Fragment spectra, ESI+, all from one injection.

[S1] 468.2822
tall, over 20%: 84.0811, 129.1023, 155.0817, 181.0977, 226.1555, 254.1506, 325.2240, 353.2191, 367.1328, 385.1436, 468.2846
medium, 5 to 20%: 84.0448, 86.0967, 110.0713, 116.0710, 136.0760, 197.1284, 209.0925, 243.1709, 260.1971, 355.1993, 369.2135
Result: Likely formula C22H37N5O6 ([M+H]+, ion C22H38N5O6+). Elutes at 2.1 min.
Chance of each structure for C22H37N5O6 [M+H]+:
CC(C)C(NC(=O)C1CCCN1C(=O)CN)C(=O)NC(C(=O)N1CCCC1C(=O)O)C(C)C (in silico), p=0.12
CC(C)C(N)C(=O)N1CCCC1C(=O)NCC(=O)NC(C(=O)N1CCCC1C(=O)O)C(C)C, p=0.09
other, p=0.79

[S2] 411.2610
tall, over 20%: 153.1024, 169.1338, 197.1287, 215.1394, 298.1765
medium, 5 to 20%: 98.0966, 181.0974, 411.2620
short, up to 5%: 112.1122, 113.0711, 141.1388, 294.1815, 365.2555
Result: Peaks explained: 215.1394 C10H19N2O3+, 197.1287 C10H17N2O2+, 153.1024 C8H13N2O+. Likely formula C20H34N4O5 ([M+H]+, ion C20H35N4O5+). Class: Polypeptides. Elutes at 2.1 min.

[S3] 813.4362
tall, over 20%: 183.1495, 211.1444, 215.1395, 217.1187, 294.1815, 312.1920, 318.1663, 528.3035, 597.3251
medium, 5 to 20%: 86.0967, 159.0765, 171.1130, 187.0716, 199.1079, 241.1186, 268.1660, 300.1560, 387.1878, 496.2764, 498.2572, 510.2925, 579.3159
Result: Assigned ions: 217.1187 C9H17N2O4+, 211.1444 C11H19N2O2+, 183.1495 C10H19N2O+. Likely formula C36H60N8O13 ([M+H]+, ion C36H61N8O13+). Elutes at 2.1 min.

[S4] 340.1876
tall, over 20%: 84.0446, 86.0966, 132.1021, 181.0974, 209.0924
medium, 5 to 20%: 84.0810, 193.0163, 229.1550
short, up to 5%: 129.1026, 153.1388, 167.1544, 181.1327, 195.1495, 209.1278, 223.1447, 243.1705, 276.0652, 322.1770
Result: Likely formula C16H25N3O5 ([M+H]+, ion C16H26N3O5+). Elutes at 2.2 min.
Chance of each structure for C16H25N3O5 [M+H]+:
CC(C)CC(NC(=O)C1CCCN1C(=O)C1CCC(=O)N1)C(=O)O (in silico), p=0.08
CCC(C)C(NC(=O)C1CCCN1C(=O)C1CCC(=O)N1)C(=O)O (in silico), p=0.06
other, p=0.86

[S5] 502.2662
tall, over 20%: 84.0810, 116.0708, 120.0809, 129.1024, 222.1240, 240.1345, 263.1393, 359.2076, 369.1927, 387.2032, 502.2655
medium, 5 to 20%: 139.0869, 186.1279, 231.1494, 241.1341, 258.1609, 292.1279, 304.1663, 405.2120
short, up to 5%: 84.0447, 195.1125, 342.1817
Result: Likely formula C25H35N5O6 ([M+H]+, ion C25H36N5O6+). Elutes at 2.2 min.
Chance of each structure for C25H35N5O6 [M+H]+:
NCCCCC(NC(=O)C1CCC(=O)N1)C(=O)NC(Cc1ccccc1)C(=O)N1CCCC1C(=O)O (in silico), p=0.20
other, p=0.80

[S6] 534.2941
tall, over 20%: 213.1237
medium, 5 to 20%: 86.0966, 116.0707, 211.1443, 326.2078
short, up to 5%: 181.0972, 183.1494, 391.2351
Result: Peaks explained: 213.1237 C10H17N2O3+, 86.0966 C5H12N+. Likely formula C26H39N5O7 ([M+H]+, ion C26H40N5O7+). Elutes at 2.2 min.

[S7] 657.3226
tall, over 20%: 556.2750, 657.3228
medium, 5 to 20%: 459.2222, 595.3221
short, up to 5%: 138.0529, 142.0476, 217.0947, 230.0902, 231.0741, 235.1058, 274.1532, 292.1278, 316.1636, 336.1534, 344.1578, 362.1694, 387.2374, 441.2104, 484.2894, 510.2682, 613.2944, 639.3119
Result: Assigned ions: 639.3119 C30H44N6NaO8+, 595.3221 C29H44N6NaO6+, 362.1694 C16H25N3NaO5+, 274.1532 C13H21N3NaO2+. Likely formula C30H46N6O9 ([M+Na]+, ion C30H46N6NaO9+). Class: Polypeptides. Elutes at 2.2 min.
Chance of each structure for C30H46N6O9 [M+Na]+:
CC(C)CC(NC(=O)C1CCCN1C(=O)C1CCC(=O)N1)C(=O)N1CCCC1C(=O)N1CCCC1C(=O)NC(C(=O)O)C(C)O (in silico), p=0.13
CCC(C)C(NC(=O)C1CCCN1C(=O)C1CCC(=O)N1)C(=O)N1CCCC1C(=O)N1CCCC1C(=O)NC(C(=O)O)C(C)O (in silico), p=0.07
other, p=0.80

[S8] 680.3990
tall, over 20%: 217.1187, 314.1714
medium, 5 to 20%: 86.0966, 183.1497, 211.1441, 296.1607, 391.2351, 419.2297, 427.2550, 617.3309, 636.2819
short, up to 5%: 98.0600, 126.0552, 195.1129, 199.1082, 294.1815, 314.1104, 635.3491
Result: No confident match or formula. Elutes at 2.2 min.

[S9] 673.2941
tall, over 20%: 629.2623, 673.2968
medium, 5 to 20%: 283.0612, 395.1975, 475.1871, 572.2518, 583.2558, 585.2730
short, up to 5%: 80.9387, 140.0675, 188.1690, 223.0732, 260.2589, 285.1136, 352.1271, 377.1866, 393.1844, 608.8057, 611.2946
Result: No annotation. Elutes at 2.2 min.

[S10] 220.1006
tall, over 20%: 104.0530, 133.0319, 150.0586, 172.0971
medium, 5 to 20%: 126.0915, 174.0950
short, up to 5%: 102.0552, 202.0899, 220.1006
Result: C9H17NO3S, seen as [M+H]+. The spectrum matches Met-C4:0, C(=O)(O)C(CCSC)NC(=O)CCC (MSI level 2). Elutes at 2.3 min.

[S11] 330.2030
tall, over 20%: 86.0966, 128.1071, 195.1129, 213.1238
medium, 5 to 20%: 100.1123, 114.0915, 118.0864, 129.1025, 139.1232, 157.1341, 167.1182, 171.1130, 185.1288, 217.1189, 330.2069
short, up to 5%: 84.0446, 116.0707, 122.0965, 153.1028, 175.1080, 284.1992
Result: Likely formula C15H27N3O5 ([M+H]+, ion C15H28N3O5+). Elutes at 2.3 min.

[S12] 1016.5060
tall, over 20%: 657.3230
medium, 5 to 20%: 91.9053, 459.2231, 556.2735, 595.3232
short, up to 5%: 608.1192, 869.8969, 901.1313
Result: Unassigned. Elutes at 2.3 min.

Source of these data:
Species: Bacillus subtilis
Acquired on: Q Exactive
Study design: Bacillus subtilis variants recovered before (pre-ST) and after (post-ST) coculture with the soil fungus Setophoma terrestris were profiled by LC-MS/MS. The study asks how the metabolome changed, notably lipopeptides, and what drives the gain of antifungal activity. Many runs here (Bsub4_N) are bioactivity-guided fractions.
Dataset: Bacillus-Fungus interaction IV
Accession: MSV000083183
